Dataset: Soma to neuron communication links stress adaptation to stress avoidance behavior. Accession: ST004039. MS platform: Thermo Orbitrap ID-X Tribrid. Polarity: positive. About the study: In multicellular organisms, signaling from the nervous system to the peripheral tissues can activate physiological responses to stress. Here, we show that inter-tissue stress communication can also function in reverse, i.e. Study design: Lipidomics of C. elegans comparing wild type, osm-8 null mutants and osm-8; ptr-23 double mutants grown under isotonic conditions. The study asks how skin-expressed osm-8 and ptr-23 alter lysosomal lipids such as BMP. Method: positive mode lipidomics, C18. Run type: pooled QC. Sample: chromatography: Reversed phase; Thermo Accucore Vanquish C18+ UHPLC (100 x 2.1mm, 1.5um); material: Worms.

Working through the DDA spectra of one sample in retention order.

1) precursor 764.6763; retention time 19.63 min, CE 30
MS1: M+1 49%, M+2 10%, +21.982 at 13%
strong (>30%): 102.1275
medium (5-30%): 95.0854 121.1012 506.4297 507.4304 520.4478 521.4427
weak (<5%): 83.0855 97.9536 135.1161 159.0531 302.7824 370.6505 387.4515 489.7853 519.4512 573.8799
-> Ion formula C47H90NO6+; adduct and structure open. Likely class: Glycerolipids. Estimated probability 0.90.

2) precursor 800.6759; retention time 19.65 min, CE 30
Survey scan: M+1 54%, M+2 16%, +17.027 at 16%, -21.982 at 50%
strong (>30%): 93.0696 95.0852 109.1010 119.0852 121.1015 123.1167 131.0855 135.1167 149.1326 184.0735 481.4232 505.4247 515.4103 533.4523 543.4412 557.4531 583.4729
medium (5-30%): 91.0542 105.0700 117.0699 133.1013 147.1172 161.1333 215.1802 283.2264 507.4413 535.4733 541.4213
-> Peaks explained: 135.1167 C10H15+, 121.1015 C9H13+. The ion is best explained as C50H90NO6+.

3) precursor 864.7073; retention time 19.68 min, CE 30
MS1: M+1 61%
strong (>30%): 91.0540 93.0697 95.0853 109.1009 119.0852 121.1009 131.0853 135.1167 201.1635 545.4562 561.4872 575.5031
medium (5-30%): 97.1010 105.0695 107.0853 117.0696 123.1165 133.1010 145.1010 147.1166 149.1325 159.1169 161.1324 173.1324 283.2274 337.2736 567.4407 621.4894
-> Fragments: 545.4562 C35H61O4+, 95.0853 C7H11+. [M+NH4]+ of TG 52:8, C55H90O6 (rule-based lipid annotation).

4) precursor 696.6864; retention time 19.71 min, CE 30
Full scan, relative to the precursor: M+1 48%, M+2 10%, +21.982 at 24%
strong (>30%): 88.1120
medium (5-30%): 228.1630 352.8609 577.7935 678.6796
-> Ion formula C44H90NO4+; adduct and structure open. Estimated probability 0.92.

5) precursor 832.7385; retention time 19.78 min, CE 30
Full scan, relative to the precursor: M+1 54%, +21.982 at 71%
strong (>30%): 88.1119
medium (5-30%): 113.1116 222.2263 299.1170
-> Ion formula C52H98NO6+; adduct and structure open. Estimated probability 0.93.

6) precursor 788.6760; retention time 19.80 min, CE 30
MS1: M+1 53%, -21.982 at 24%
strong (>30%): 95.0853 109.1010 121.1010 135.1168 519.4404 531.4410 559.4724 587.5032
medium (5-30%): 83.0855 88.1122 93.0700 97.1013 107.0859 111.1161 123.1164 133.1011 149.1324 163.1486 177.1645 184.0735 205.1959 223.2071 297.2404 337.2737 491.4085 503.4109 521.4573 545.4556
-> Ion formula C49H90NO6+; adduct and structure open. Likely class: Glycerolipids. Estimated probability 0.97.

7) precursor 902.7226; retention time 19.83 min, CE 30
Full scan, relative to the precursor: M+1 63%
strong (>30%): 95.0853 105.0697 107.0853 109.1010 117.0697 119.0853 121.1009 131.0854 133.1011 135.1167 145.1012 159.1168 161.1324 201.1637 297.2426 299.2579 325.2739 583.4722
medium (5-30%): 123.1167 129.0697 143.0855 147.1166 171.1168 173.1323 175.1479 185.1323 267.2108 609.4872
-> Likely formula C58H92O6 ([M+NH4]+, ion C58H96NO6+). Likely class: Glycerolipids. Estimated probability 1.00.

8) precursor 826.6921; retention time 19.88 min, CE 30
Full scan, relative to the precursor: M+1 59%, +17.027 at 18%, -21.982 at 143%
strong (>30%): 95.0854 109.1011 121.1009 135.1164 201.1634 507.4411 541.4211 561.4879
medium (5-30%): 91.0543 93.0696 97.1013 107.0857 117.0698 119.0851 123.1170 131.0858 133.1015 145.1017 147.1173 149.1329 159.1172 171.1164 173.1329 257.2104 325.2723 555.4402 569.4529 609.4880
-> Likely formula C52H88O6 ([M+NH4]+, ion C52H92NO6+). Likely class: Glycerolipids. Estimated probability 1.00.

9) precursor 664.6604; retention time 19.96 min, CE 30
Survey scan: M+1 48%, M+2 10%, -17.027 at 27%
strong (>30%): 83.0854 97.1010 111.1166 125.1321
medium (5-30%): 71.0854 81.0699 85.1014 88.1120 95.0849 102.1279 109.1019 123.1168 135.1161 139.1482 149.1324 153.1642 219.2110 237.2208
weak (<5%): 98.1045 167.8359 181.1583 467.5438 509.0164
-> Fragment formulas: 111.1166 C8H15+, 97.1010 C7H13+. Ion formula probably C43H86NO3+. Estimated probability 0.80.

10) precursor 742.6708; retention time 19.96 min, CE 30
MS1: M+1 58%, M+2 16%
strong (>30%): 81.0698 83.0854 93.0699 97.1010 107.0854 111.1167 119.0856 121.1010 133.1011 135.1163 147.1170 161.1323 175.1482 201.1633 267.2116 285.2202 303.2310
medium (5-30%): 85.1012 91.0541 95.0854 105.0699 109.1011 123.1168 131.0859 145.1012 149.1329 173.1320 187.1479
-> Likely formula C48H84O4 ([M+NH4]+, ion C48H88NO4+). Estimated probability 0.87.

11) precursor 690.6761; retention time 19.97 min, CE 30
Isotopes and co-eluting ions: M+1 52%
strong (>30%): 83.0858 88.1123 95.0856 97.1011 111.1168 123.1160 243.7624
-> Fragment formulas: 123.1160 C9H15+, 111.1168 C8H15+, 97.1011 C7H13+, 95.0856 C7H11+, 83.0858 C6H11+. The ion is best explained as C45H88NO3+.

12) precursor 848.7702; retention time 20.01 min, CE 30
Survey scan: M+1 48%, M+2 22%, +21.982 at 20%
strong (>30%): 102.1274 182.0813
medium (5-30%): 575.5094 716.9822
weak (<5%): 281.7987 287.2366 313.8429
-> Main product ions: 287.2366 C20H31O+, 182.0813 C9H12NO3+. Ion formula C53H102NO6+; adduct and structure open. Likely class: Glycerolipids. Estimated probability 0.92.

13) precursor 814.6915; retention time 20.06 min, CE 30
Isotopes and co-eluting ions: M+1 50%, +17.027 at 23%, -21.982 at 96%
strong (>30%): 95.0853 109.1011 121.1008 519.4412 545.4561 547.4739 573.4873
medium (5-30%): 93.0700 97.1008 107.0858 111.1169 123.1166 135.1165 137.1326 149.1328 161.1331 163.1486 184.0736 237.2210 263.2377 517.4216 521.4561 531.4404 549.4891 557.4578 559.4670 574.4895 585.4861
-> Fragments: 573.4873 C37H65O4+, 545.4561 C35H61O4+, 519.4412 C33H59O4+, 121.1008 C9H13+, 109.1011 C8H13+, 95.0853 C7H11+. triacylglycerol; TG 48:5; C51H88O6; [M+NH4]+.

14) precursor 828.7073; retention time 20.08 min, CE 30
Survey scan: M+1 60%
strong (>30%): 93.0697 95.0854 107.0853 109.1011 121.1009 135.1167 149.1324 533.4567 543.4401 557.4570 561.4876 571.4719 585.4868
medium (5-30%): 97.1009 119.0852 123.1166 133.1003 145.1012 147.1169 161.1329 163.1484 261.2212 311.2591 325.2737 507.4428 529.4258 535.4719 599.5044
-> Ion formula C52H94NO6+; adduct and structure open. Likely class: Glycerolipids. Estimated probability 1.00.

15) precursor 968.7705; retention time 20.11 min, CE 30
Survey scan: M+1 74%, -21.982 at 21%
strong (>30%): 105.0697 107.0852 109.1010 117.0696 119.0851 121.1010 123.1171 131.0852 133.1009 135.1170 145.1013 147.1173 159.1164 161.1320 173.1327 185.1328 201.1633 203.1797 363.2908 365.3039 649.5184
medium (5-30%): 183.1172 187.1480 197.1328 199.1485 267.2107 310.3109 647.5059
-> Ion formula C63H102NO6+; adduct and structure open. Likely class: Glycerolipids. Estimated probability 1.00.

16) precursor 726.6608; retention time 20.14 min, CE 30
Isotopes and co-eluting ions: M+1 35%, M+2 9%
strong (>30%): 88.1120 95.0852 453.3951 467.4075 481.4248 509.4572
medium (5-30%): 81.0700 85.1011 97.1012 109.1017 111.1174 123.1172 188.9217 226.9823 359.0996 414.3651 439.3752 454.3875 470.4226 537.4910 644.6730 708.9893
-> Assigned ions: 481.4248 C30H57O4+, 467.4075 C29H55O4+. Ion formula C44H88NO6+; adduct and structure open. Likely class: Glycerolipids. Estimated probability 1.00.

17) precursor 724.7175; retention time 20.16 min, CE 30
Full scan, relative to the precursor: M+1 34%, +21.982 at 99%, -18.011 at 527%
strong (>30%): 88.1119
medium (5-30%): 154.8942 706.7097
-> Ion formula C46H94NO4+; adduct and structure open. Estimated probability 0.91.

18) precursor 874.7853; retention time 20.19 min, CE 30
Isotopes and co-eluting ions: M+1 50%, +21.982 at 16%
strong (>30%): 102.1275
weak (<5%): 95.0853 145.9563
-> Ion formula C55H104NO6+; adduct and structure open. Estimated probability 0.91.

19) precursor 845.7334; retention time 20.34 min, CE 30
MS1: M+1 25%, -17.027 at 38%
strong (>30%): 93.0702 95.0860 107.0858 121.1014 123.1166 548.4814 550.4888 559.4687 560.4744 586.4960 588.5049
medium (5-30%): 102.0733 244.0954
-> Ion formula C52H97N2O6+; adduct and structure open. Another ion of the same compound would help confirm this. Estimated probability 0.95.

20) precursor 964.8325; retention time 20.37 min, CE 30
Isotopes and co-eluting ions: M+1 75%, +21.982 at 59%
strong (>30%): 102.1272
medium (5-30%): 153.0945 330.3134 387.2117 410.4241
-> Ion formula C62H110NO6+; adduct and structure open. Estimated probability 0.91.
